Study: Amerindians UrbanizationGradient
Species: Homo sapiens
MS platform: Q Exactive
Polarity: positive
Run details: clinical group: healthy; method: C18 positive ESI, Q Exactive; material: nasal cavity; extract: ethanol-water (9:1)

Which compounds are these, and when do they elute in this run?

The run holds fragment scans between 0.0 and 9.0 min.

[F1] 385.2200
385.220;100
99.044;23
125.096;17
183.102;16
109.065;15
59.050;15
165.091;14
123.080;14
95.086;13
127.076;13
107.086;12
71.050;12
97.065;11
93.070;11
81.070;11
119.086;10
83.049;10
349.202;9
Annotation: The ion is C20H33O7+. Another ion of the same compound would help confirm this. Estimated probability 0.92. Eluted at 3.3 min.
Fragment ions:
m/z 385.220 C20H33O7+ precursor
m/z 349.202 C20H29O5+ (loss of 2 H2O)
m/z 183.102 C10H15O3+
m/z 165.091 C10H13O2+
m/z 127.076 C7H11O2+
m/z 119.086 C9H11+
m/z 109.065 C7H9O+
m/z 107.086 C8H11+
m/z 99.044 C5H7O2+
m/z 97.065 C6H9O+
m/z 95.086 C7H11+
m/z 93.070 C7H9+
m/z 83.049 C5H7O+
m/z 81.070 C6H9+
m/z 71.050 C4H7O+
m/z 59.050 C3H7O+

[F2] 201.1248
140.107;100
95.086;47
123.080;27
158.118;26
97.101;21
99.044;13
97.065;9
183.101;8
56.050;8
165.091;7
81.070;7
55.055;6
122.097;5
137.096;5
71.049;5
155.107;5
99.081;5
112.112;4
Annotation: The ion is C9H17N2O3+. Estimated probability 1.00. Eluted at 1.7 min.
Fragment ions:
m/z 158.118 C8H16NO2+ (loss of HNCO)
m/z 140.107 C8H14NO+ (loss of CH3NO2)
m/z 122.097 C8H12N+ (loss of CH5NO3)
m/z 99.081 C6H11O+
m/z 99.044 C5H7O2+
m/z 97.101 C7H13+
m/z 97.065 C6H9O+
m/z 95.086 C7H11+
m/z 81.070 C6H9+
m/z 71.049 C4H7O+
m/z 56.050 C3H6N+
m/z 55.055 C4H7+

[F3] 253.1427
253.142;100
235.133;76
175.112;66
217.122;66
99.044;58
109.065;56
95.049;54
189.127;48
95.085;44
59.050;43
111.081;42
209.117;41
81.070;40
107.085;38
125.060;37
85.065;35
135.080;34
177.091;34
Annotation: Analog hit: artemisinin | CC1CCC2C(C)C(=O)OC3OC4(C)CCC1C32OO4 | [M+H-H2O]+ | delta -12.0000 | -C. 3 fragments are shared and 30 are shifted. Ion formula C14H21O4+. The formula is firmer than the structure. Eluted at 2.4 min.
Fragment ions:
m/z 253.142 C14H21O4+ precursor
m/z 235.133 C14H19O3+ (loss of H2O)
m/z 217.122 C14H17O2+ (loss of 2 H2O)
m/z 189.127 C13H17O+ (loss of CH2O2 + H2O)
m/z 177.091 C11H13O2+ (loss of C3H8O2)
m/z 175.112 C12H15O+ (loss of C2H6O3)
m/z 111.081 C7H11O+
m/z 109.065 C7H9O+
m/z 107.085 C8H11+
m/z 95.085 C7H11+
m/z 95.049 C6H7O+
m/z 85.065 C5H9O+
m/z 81.070 C6H9+
m/z 59.050 C3H7O+

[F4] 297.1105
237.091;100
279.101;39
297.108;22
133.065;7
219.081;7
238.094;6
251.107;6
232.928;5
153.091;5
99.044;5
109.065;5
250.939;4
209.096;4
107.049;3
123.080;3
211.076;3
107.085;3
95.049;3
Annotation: Ion C18H17O4+, likely [M+H]+ of C18H16O4; structure open. Estimated probability 0.92. Eluted at 2.6 min.
Candidates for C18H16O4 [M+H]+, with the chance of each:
O=C1CCc2ccc(O)c(c2)Oc2ccc(cc2)C=CCO1, p=18%
O=C1CCc2ccc(O)c(c2)Oc2cccc(c2)C=CCO1, p=12%
other, p=70%
Fragment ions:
m/z 279.101 C18H15O3+ (loss of H2O)
m/z 251.107 C17H15O2+ (loss of CH2O2)
m/z 237.091 C16H13O2+ (loss of C2H4O2)
m/z 219.081 C16H11O+ (loss of C2H6O3)
m/z 133.065 C9H9O+
m/z 109.065 C7H9O+
m/z 99.044 C5H7O2+

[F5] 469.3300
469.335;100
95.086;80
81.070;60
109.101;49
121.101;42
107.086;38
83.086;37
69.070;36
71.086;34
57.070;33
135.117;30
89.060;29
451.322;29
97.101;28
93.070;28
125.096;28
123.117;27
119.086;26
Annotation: Formula only (level 4): ion C30H45O4+; adduct uncertain. Eluted at 5.4 min.
Fragment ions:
m/z 469.335 C30H45O4+ precursor
m/z 451.322 C30H43O3+ (loss of H2O)
m/z 135.117 C10H15+
m/z 123.117 C9H15+
m/z 119.086 C9H11+
m/z 109.101 C8H13+
m/z 107.086 C8H11+
m/z 97.101 C7H13+
m/z 95.086 C7H11+
m/z 93.070 C7H9+
m/z 83.086 C6H11+
m/z 81.070 C6H9+
m/z 71.086 C5H11+
m/z 69.070 C5H9+
m/z 57.070 C4H9+

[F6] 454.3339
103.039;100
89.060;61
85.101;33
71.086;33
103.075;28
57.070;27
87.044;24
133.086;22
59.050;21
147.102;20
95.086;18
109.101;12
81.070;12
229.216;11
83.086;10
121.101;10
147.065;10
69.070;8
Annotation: Ion C22H48NO8+, likely [M+NH4]+ of C22H44O8; structure open. Class: Carboxylic acids and derivatives. Estimated probability 0.95. Eluted at 5.2 min.
Candidates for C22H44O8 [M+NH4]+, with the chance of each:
CCCCCCCCCCOCCOCCOCCOCCOCCOCC(=O)O, p=24%
other, p=76%
Fragment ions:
m/z 229.216 C14H29O2+
m/z 147.102 C7H15O3+
m/z 147.065 C6H11O4+
m/z 109.101 C8H13+
m/z 103.075 C5H11O2+
m/z 103.039 C4H7O3+
m/z 95.086 C7H11+
m/z 89.060 C4H9O2+
m/z 87.044 C4H7O2+
m/z 85.101 C6H13+
m/z 83.086 C6H11+
m/z 81.070 C6H9+
m/z 71.086 C5H11+
m/z 69.070 C5H9+
m/z 59.050 C3H7O+
m/z 57.070 C4H9+

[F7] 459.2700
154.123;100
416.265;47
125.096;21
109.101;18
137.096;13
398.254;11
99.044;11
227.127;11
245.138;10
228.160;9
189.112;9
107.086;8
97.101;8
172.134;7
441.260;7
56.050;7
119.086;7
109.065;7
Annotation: Ion C22H39N2O8+, likely [M+H]+ of C22H38N2O8; structure open. Estimated probability 0.92. Eluted at 3.5 min.
Fragment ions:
m/z 441.260 C22H37N2O7+ (loss of H2O)
m/z 416.265 C21H38NO7+ (loss of HNCO)
m/z 398.254 C21H36NO6+ (loss of CH3NO2)
m/z 245.138 C12H21O5+
m/z 228.160 C12H22NO3+
m/z 227.127 C12H19O4+
m/z 189.112 C9H17O4+
m/z 172.134 C9H18NO2+
m/z 154.123 C9H16NO+
m/z 137.096 C9H13O+
m/z 119.086 C9H11+
m/z 109.101 C8H13+
m/z 109.065 C7H9O+
m/z 107.086 C8H11+
m/z 99.044 C5H7O2+
m/z 97.101 C7H13+
m/z 56.050 C3H6N+
